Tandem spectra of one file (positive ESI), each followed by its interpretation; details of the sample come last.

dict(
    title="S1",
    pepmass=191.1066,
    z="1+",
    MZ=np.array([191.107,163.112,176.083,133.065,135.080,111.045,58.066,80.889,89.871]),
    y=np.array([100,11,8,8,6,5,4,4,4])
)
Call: Composition C12H15O2+; not identified further. Observed at 7.3 min.
Structure candidates for C12H14O2 [M+H]+, most likely first: 0.17 5-methoxy-6-methyl-3,4-dihydro-1H-naphthalen-2-one, COc1c(C)ccc2c1CCC(=O)C2 | 0.13 7-methoxy-8-methyl-3,4-dihydro-1H-naphthalen-2-one, COc1ccc2c(c1C)CC(=O)CC2 | 0.09 7-methoxy-1,6-dimethyl-1,3-dihydroinden-2-one, COc1c(C)ccc2c1C(C)C(=O)C2 | 0.09 7-methoxy-6-methyl-3,4-dihydro-2H-naphthalen-1-one, COc1cc2c(cc1C)CCCC2=O | 0.52 not listed

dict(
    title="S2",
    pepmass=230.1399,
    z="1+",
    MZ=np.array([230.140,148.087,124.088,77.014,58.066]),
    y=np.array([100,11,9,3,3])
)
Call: Assigned ions: 148.087 C8H10N3+, 124.088 C6H10N3+, 77.014 C4HN2+, 58.066 C3H8N+. Composition C12H16N5+; not identified further. Observed at 8.4 min.

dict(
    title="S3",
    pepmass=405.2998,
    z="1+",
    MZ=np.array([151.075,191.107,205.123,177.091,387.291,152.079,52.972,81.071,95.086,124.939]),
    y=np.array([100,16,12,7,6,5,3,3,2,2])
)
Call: Fragments: 205.123 C13H17O2+, 191.107 C12H15O2+, 151.075 C9H11O2+. Composition C25H41O4+; not identified further. Likely class: Prenol lipids. Observed at 7.4 min.

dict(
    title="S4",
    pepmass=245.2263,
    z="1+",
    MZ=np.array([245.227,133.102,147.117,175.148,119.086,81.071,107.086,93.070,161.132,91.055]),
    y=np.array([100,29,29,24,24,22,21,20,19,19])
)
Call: Composition C18H29+; not identified further. Observed at 7.8 min.

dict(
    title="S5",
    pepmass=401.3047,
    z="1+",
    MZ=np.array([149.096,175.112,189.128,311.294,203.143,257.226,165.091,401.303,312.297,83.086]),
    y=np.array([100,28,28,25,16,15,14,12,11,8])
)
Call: Tentative composition C26H41O3+. Observed at 7.6 min.

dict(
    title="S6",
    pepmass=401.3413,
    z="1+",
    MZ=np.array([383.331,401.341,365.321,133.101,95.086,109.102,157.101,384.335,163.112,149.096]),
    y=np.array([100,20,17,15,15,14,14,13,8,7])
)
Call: Peaks explained: 383.331 C27H43O+, 365.321 C27H41+. Composition C27H45O2+; not identified further. Observed at 8.4 min.

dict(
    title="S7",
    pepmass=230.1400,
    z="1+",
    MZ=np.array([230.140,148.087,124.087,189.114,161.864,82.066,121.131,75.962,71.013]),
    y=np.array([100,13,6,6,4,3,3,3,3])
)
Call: Assigned ions: 189.114 C10H13N4+, 148.087 C8H10N3+, 124.087 C6H10N3+, 82.066 C5H8N+. Composition C12H16N5+; not identified further. Likely class: Diazines. Observed at 8.9 min.

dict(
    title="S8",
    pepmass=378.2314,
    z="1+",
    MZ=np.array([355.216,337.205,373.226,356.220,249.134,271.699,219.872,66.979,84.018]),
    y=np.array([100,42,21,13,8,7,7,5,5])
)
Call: No annotation. Observed at 7.1 min.

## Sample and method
Source: Rattus norvegicus
MS platform: Q Exactive
Extract: methanol-water methanol-water (1:1)
Sleep: sleep deprivation
Treatment: prebiotic diet (GOS and polydextrose)
Material: feces
Latitude and longitude as deposited: 42.06 N, 87.67 W
Method: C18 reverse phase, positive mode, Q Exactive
Time: time point 4
Strain: Sprague Dawley
Project: ONR Primary - Stool and Plasma
